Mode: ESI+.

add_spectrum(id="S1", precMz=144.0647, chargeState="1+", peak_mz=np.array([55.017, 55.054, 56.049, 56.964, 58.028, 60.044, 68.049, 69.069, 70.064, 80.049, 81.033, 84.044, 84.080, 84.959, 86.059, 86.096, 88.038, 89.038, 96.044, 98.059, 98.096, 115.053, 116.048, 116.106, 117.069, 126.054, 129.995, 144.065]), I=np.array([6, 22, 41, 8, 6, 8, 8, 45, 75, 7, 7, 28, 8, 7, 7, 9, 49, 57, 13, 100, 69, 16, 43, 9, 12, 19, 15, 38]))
Ion formula C6H10NO3+; adduct and structure open. May be an in-source fragment. Estimated probability 0.95. Retention time: 7.9 min.
Peak formulas, by exact mass: m/z 144.065 C6H10NO3+ (precursor); m/z 126.054 C6H8NO2+ loss of H2O; m/z 98.059 C5H8NO+ loss of CH2O2; m/z 96.044 C5H6NO+ loss of CH4O2; m/z 88.038 C3H6NO2+ loss of C3H4O; m/z 86.059 C4H8NO+ loss of C2H2O2; m/z 84.044 C4H6NO+ loss of C2H4O2; m/z 81.033 C5H5O+ loss of CH5NO2; m/z 80.049 C5H6N+ loss of CH2O2 + H2O; m/z 70.064 C4H8N+ loss of C2H2O3; m/z 69.069 C5H9+ loss of CHNO3; m/z 68.049 C4H6N+ loss of C2H4O3; m/z 60.044 C2H6NO+ loss of C4H4O2; m/z 58.028 C2H4NO+ loss of C4H6O2; m/z 56.049 C3H6N+ loss of C3H4O3; m/z 55.054 C4H7+ loss of C2H3NO3; m/z 55.017 C3H3O+ loss of C3H7NO2

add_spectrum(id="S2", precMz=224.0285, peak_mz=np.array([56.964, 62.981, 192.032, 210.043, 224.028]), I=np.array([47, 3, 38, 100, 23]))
Not annotated. Retention time: 7.7 min.

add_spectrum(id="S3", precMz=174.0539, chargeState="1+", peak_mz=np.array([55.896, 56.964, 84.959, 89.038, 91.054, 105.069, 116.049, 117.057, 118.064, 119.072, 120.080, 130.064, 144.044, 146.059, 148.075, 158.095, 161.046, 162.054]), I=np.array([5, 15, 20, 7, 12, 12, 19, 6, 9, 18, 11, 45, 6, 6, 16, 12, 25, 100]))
Ion formula C10H8NO2+; adduct and structure open. Estimated probability 0.98. Retention time: 7.9 min.
Peak formulas, by exact mass: m/z 161.046 C9H7NO2+•; m/z 146.059 C9H8NO+ loss of CO; m/z 144.044 C9H6NO+ loss of CH2O; m/z 130.064 C9H8N+ loss of CO2; m/z 118.064 C8H8N+ loss of C2O2; m/z 116.049 C8H6N+ loss of C2H2O2; m/z 91.054 C7H7+ loss of C3HNO2; m/z 89.038 C7H5+ loss of C3H3NO2
Candidates for C10H7NO2 [M+H]+, with the chance of each: 8-Hydroxyquinoline-2-carboxaldehyde, O=Cc1ccc2cccc(O)c2n1 (0.28); 4-Hydroxyquinoline-2-carbaldehyde, O=Cc1cc(=O)c2ccccc2[nH]1 (0.04); not listed (0.68)

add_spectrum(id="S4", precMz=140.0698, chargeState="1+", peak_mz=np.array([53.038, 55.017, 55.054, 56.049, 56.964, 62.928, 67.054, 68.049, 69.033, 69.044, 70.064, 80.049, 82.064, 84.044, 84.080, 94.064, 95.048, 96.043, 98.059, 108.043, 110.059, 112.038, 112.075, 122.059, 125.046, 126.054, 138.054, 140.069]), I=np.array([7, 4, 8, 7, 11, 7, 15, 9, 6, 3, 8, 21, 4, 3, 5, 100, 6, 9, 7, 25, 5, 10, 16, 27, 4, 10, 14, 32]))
Ion formula C7H10NO2+; adduct and structure open. Estimated probability 1.00. Retention time: 7.9 min.
Peak formulas, by exact mass: m/z 140.069 C7H10NO2+ (precursor); m/z 126.054 C6H8NO2+ loss of CH2; m/z 122.059 C7H8NO+ loss of H2O; m/z 112.075 C6H10NO+ loss of CO; m/z 112.038 C5H6NO2+ loss of C2H4; m/z 110.059 C6H8NO+ loss of CH2O; m/z 108.043 C6H6NO+ loss of CH4O; m/z 98.059 C5H8NO+ loss of C2H2O; m/z 96.043 C5H6NO+ loss of C2H4O; m/z 95.048 C6H7O+ loss of CH3NO; m/z 94.064 C6H8N+ loss of CH2O2; m/z 84.080 C5H10N+ loss of C2O2; m/z 82.064 C5H8N+ loss of C2H2O2; m/z 80.049 C5H6N+ loss of C2H4O2; m/z 70.064 C4H8N+ loss of C3H2O2; m/z 69.033 C4H5O+ loss of C3H5NO; m/z 68.049 C4H6N+ loss of C3H4O2; m/z 67.054 C5H7+ loss of C2H3NO2; m/z 56.049 C3H6N+ loss of C4H4O2; m/z 55.054 C4H7+ loss of C3H3NO2; m/z 55.017 C3H3O+ loss of C4H7NO; m/z 53.038 C4H5+ loss of C3H5NO2

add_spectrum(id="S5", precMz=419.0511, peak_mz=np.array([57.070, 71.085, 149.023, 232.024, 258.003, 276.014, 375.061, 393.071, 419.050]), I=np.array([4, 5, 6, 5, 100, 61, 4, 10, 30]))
Unknown. Retention time: 7.7 min.

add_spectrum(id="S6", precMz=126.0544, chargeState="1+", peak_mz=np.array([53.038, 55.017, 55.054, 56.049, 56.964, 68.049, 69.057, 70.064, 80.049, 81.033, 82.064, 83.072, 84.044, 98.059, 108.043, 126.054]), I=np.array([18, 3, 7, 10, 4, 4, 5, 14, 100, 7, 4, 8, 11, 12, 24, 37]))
Likely formula C6H7NO2 ([M+H]+, ion C6H8NO2+). Estimated probability 0.77. Retention time: 7.8 min.
Peak formulas, by exact mass: m/z 126.054 C6H8NO2+ (precursor); m/z 108.043 C6H6NO+ loss of H2O; m/z 98.059 C5H8NO+ loss of CO; m/z 84.044 C4H6NO+ loss of C2H2O; m/z 82.064 C5H8N+ loss of CO2; m/z 81.033 C5H5O+ loss of CH3NO; m/z 80.049 C5H6N+ loss of CH2O2; m/z 70.064 C4H8N+ loss of C2O2; m/z 56.049 C3H6N+ loss of C3H2O2; m/z 55.054 C4H7+ loss of C2HNO2; m/z 53.038 C4H5+ loss of C2H3NO2
Candidates for C6H7NO2 [M+H]+, with the chance of each: 4-Aminocatechol, Nc1ccc(O)c(O)c1 (0.12); 4-iminocyclohexa-1,5-diene-1,3-diol, N=C1C=CC(O)=CC1O (0.04); 3-aminobenzene-1,2-diol, Nc1cccc(O)c1O (0.03); not listed (0.81)

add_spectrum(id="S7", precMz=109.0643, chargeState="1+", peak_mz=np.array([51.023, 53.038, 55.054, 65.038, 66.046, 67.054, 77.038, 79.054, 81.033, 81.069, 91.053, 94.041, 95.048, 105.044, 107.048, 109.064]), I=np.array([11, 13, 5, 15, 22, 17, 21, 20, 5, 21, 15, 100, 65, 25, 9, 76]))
Ion formula C7H9O+; adduct and structure open. Estimated probability 1.00. Retention time: 7.7 min.
Peak formulas, by exact mass: m/z 109.064 C7H9O+ (precursor); m/z 95.048 C6H7O+ loss of CH2; m/z 94.041 C6H6O+•; m/z 91.053 C7H7+ loss of H2O; m/z 81.069 C6H9+ loss of CO; m/z 81.033 C5H5O+ loss of C2H4; m/z 79.054 C6H7+ loss of CH2O; m/z 77.038 C6H5+ loss of CH4O; m/z 67.054 C5H7+ loss of C2H2O; m/z 65.038 C5H5+ loss of C2H4O; m/z 55.054 C4H7+ loss of C3H2O; m/z 53.038 C4H5+ loss of C3H4O; m/z 51.023 C4H3+ loss of C3H6O

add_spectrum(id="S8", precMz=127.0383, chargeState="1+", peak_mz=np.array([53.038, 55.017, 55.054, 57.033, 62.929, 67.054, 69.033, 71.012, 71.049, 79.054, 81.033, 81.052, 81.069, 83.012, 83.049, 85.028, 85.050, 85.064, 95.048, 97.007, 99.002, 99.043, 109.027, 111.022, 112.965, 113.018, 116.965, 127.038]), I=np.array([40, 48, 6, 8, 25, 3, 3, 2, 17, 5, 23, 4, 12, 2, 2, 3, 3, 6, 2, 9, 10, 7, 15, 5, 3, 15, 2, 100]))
Ion formula C6H7O3+; adduct and structure open. Estimated probability 0.99. Retention time: 7.8 min.
Peak formulas, by exact mass: m/z 127.038 C6H7O3+ (precursor); m/z 109.027 C6H5O2+ loss of H2O; m/z 99.043 C5H7O2+ loss of CO; m/z 85.028 C4H5O2+ loss of C2H2O; m/z 83.012 C4H3O2+ loss of C2H4O; m/z 81.033 C5H5O+ loss of CH2O2; m/z 71.049 C4H7O+ loss of C2O2; m/z 69.033 C4H5O+ loss of C2H2O2; m/z 57.033 C3H5O+ loss of C3H2O2; m/z 55.054 C4H7+ loss of C2O3; m/z 55.017 C3H3O+ loss of C3H4O2; m/z 53.038 C4H5+ loss of C2H2O3

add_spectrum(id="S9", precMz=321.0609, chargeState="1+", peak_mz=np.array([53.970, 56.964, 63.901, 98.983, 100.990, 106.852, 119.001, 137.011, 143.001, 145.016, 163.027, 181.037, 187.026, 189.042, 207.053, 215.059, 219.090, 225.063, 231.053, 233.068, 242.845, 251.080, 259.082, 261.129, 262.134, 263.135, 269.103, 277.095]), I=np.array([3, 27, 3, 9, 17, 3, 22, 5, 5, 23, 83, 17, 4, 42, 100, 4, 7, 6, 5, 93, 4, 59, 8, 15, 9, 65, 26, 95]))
No confident match or formula. Retention time: 7.8 min.

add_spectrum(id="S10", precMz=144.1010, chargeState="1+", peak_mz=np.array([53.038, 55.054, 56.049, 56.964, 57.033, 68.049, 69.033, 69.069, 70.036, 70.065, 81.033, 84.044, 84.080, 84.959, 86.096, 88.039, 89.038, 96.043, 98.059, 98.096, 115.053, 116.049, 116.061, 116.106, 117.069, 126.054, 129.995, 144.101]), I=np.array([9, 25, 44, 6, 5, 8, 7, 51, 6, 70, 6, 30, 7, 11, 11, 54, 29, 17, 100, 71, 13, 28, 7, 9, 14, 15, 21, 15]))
Ion formula C7H14NO2+; adduct and structure open. Estimated probability 0.99. Retention time: 7.9 min.
Peak formulas, by exact mass: m/z 144.101 C7H14NO2+ (precursor); m/z 116.106 C6H14NO+ loss of CO; m/z 98.096 C6H12N+ loss of CH2O2; m/z 98.059 C5H8NO+ loss of C2H6O; m/z 96.043 C5H6NO+ loss of C2H8O; m/z 88.039 C3H6NO2+ loss of C4H8; m/z 86.096 C5H12N+ loss of C2H2O2; m/z 84.080 C5H10N+ loss of C2H4O2; m/z 84.044 C4H6NO+ loss of C3H8O; m/z 81.033 C5H5O+ loss of C2H9NO; m/z 70.065 C4H8N+ loss of C3H6O2; m/z 69.069 C5H9+ loss of C2H5NO2; m/z 69.033 C4H5O+ loss of C3H9NO; m/z 68.049 C4H6N+ loss of C3H8O2; m/z 57.033 C3H5O+ loss of C4H9NO; m/z 56.049 C3H6N+ loss of C4H8O2; m/z 55.054 C4H7+ loss of C3H7NO2; m/z 53.038 C4H5+ loss of C3H9NO2

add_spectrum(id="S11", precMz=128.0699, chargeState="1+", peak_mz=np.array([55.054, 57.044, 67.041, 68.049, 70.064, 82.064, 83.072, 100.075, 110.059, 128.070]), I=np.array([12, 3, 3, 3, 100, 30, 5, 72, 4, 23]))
Ion formula C6H10NO2+; adduct and structure open. Estimated probability 0.99. Retention time: 7.8 min.
Peak formulas, by exact mass: m/z 128.070 C6H10NO2+ (precursor); m/z 110.059 C6H8NO+ loss of H2O; m/z 100.075 C5H10NO+ loss of CO; m/z 82.064 C5H8N+ loss of CH2O2; m/z 70.064 C4H8N+ loss of C2H2O2; m/z 55.054 C4H7+ loss of C2H3NO2

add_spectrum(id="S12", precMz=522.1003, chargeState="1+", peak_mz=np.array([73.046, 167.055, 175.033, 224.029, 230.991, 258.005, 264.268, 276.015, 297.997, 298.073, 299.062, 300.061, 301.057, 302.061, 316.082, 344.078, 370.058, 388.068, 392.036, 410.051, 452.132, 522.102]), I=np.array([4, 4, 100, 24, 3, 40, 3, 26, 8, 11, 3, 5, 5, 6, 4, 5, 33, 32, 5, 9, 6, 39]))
Not annotated. Retention time: 7.8 min.

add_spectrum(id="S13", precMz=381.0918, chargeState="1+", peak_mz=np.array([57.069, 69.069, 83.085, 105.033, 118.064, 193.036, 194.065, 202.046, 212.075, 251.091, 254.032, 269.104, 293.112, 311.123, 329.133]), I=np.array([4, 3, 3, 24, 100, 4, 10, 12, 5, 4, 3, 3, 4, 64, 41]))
Unknown. Retention time: 7.8 min.

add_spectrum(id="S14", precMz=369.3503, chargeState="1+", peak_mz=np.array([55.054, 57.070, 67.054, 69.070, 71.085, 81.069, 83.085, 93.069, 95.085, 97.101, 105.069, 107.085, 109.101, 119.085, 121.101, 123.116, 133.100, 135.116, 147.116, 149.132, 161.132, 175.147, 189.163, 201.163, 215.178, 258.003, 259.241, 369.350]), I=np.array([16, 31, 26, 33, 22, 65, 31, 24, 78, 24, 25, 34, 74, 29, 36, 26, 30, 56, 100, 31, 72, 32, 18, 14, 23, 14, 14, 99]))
Ion formula C27H45+; adduct and structure open. Likely class: Steroids and steroid derivatives. Estimated probability 1.00. Retention time: 7.8 min.
Peak formulas, by exact mass: m/z 369.350 C27H45+ (precursor); m/z 259.241 C19H31+ loss of C8H14; m/z 215.178 C16H23+ loss of C11H22; m/z 201.163 C15H21+ loss of C12H24; m/z 189.163 C14H21+ loss of C13H24; m/z 175.147 C13H19+ loss of C14H26; m/z 161.132 C12H17+; m/z 149.132 C11H17+; m/z 147.116 C11H15+; m/z 135.116 C10H15+; m/z 133.100 C10H13+; m/z 123.116 C9H15+; m/z 121.101 C9H13+; m/z 119.085 C9H11+; m/z 109.101 C8H13+; m/z 107.085 C8H11+; m/z 105.069 C8H9+; m/z 97.101 C7H13+; m/z 95.085 C7H11+; m/z 93.069 C7H9+; m/z 83.085 C6H11+; m/z 81.069 C6H9+; m/z 71.085 C5H11+; m/z 69.070 C5H9+; m/z 67.054 C5H7+; m/z 57.070 C4H9+; m/z 55.054 C4H7+

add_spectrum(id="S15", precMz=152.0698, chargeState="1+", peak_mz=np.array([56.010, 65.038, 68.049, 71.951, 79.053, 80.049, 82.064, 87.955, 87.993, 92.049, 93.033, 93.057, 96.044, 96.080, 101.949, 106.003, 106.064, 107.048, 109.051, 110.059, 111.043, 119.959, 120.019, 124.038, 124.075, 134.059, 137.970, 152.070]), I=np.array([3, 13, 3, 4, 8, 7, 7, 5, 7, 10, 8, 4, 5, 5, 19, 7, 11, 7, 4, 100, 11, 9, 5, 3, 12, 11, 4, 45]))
Ion formula C8H10NO2+; adduct and structure open. Estimated probability 1.00. Retention time: 7.8 min.
Peak formulas, by exact mass: m/z 152.070 C8H10NO2+ (precursor); m/z 134.059 C8H8NO+ loss of H2O; m/z 124.075 C7H10NO+ loss of CO; m/z 111.043 C6H7O2+ loss of C2H3N; m/z 110.059 C6H8NO+ loss of C2H2O; m/z 107.048 C7H7O+ loss of CH3NO; m/z 106.064 C7H8N+ loss of CH2O2; m/z 96.080 C6H10N+ loss of C2O2; m/z 96.044 C5H6NO+ loss of C3H4O; m/z 93.033 C6H5O+ loss of C2H5NO; m/z 92.049 C6H6N+ loss of C2H4O2; m/z 82.064 C5H8N+ loss of C3H2O2; m/z 80.049 C5H6N+ loss of C3H4O2; m/z 79.053 C6H7+ loss of C2H3NO2; m/z 65.038 C5H5+ loss of C3H5NO2

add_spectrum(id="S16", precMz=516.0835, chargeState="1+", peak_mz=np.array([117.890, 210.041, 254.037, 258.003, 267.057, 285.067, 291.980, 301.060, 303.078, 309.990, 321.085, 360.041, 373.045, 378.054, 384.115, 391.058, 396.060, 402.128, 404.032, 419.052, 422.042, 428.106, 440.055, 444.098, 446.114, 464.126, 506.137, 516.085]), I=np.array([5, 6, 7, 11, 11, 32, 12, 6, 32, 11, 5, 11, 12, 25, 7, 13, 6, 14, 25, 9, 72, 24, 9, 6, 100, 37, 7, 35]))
Unknown. Retention time: 7.8 min.

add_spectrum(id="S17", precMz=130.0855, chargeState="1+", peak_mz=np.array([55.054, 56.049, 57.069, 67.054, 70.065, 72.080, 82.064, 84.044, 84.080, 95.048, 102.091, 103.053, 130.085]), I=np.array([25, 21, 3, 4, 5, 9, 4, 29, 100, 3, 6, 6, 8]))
Ion formula C6H12NO2+; adduct and structure open. Estimated probability 1.00. Retention time: 7.9 min.
Peak formulas, by exact mass: m/z 130.085 C6H12NO2+ (precursor); m/z 102.091 C5H12NO+ loss of CO; m/z 84.080 C5H10N+ loss of CH2O2; m/z 84.044 C4H6NO+ loss of C2H6O; m/z 82.064 C5H8N+ loss of CH4O2; m/z 72.080 C4H10N+ loss of C2H2O2; m/z 70.065 C4H8N+ loss of C2H4O2; m/z 67.054 C5H7+ loss of CH5NO2; m/z 56.049 C3H6N+ loss of C3H6O2; m/z 55.054 C4H7+ loss of C2H5NO2

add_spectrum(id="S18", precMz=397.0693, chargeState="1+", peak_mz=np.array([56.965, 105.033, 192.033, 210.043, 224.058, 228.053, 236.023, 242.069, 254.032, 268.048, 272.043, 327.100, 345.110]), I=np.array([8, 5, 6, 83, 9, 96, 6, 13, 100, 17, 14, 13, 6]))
Unassigned. Retention time: 7.7 min.

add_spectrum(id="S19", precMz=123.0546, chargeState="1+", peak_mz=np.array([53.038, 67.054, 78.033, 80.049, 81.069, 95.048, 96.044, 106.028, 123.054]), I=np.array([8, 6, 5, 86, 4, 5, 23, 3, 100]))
Level 2: Nicotinamide | C6H6N2O | [M+H]+ | NC(=O)c1cccnc1 A positional isomer or stereoisomer could give the same spectrum. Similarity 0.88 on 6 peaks. Retention time: 7.8 min.
Peak formulas, by exact mass: m/z 123.054 C6H7N2O+ (precursor); m/z 106.028 C6H4NO+ loss of NH3; m/z 96.044 C5H6NO+ loss of HCN; m/z 80.049 C5H6N+ loss of HNCO; m/z 78.033 C5H4N+ loss of CH3NO; m/z 53.038 C4H5+ loss of C2H2N2O

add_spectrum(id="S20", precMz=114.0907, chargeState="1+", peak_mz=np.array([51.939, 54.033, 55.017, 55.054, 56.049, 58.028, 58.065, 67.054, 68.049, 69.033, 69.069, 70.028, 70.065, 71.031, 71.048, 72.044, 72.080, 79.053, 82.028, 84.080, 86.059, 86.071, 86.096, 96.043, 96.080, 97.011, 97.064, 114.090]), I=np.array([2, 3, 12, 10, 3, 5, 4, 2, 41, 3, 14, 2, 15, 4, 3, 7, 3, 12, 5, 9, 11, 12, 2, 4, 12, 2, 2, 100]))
Ion formula C6H12NO+; adduct and structure open. Estimated probability 1.00. Retention time: 7.8 min.
Peak formulas, by exact mass: m/z 114.090 C6H12NO+ (precursor); m/z 96.080 C6H10N+ loss of H2O; m/z 86.096 C5H12N+ loss of CO; m/z 86.059 C4H8NO+ loss of C2H4; m/z 84.080 C5H10N+ loss of CH2O; m/z 79.053 C6H7+ loss of H2O + NH3; m/z 72.080 C4H10N+ loss of C2H2O; m/z 72.044 C3H6NO+ loss of C3H6; m/z 71.048 C4H7O+ loss of C2H5N; m/z 70.065 C4H8N+ loss of C2H4O; m/z 69.069 C5H9+ loss of CH3NO; m/z 69.033 C4H5O+ loss of C2H7N; m/z 68.049 C4H6N+ loss of C2H6O; m/z 67.054 C5H7+ loss of CH5NO; m/z 58.065 C3H8N+ loss of C3H4O; m/z 58.028 C2H4NO+ loss of C4H8; m/z 56.049 C3H6N+ loss of C3H6O; m/z 55.054 C4H7+ loss of C2H5NO; m/z 55.017 C3H3O+ loss of C3H9N; m/z 54.033 C3H4N+ loss of C3H8O

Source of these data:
Sample origin: Homo sapiens
Instrument: Orbitrap Fusion Lumos
Study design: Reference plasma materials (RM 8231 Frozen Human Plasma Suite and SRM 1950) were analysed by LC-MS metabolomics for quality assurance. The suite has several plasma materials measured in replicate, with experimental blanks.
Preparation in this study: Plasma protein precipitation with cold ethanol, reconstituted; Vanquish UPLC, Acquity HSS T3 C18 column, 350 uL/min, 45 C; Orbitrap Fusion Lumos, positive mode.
Run details: extract: cold ethanol protein precipitation; method: C18 HSS T3, positive mode; material: plasma (NIST RM 8231 suite); group: suite 2 material A
Dataset: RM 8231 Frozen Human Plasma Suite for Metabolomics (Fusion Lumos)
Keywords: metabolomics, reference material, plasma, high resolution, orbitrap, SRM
